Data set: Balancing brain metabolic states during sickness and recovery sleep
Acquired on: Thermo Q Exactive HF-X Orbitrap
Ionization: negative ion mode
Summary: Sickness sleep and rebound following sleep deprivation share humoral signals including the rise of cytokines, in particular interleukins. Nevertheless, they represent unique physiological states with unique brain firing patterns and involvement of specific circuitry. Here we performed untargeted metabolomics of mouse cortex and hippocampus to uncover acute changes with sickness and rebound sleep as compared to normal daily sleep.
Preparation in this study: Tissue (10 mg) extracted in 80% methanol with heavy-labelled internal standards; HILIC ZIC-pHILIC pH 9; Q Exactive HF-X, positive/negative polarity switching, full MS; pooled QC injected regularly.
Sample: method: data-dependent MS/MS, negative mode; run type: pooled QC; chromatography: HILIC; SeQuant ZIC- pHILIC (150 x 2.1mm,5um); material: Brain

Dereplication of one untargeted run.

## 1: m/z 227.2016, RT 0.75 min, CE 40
> 227.202 / 100.0% "C14H27O2- (precursor)"
> 183.139 / 7.4% "C11H19O2-"
> 121.029 / 3.0%
> 93.034 / 2.9%
> 97.066 / 1.7% "C6H9O-"
> 66.059 / 1.5%
> 133.164 / 1.3%
Call: C14H27O2-; most likely C14H28O2 as [M-H]-. No structure assigned.
Candidates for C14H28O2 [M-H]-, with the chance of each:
- Myristic acid, CCCCCCCCCCCCCC(=O)O: 0.13
- none of these: 0.87

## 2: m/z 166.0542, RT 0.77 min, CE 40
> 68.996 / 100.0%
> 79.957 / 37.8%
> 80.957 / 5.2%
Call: No annotation.

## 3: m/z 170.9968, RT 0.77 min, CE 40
> 170.997 / 100.0% "C3H7O6S- (precursor)"
> 96.960 / 66.3% "HO4S-"
> 127.076 / 20.1%
> 59.013 / 4.8% "C2H3O2-"
> 127.113 / 4.4%
Call: Ion formula C3H7O6S-; adduct and structure open. Class: Organic sulfuric acids and derivatives.

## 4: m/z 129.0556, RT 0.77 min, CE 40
> 129.056 / 100.0% "C6H9O3- (precursor)"
> 85.029 / 50.3% "C4H5O2-"
> 59.013 / 40.3% "C2H3O2-"
> 83.050 / 30.7% "C5H7O-"
> 57.034 / 30.0% "C3H5O-"
> 83.014 / 29.0% "C4H3O2-"
> 89.931 / 27.3%
> 111.045 / 26.1% "C6H7O2-"
Call: Ion formula C6H9O3-; adduct and structure open.

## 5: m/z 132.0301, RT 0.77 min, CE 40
> 88.040 / 100.0% "C3H6NO2-"
> 91.030 / 41.2%
> 132.030 / 33.7% "C4H6NO4- (precursor)"
> 81.045 / 25.2%
Call: Ion formula C4H6NO4-; adduct and structure open.
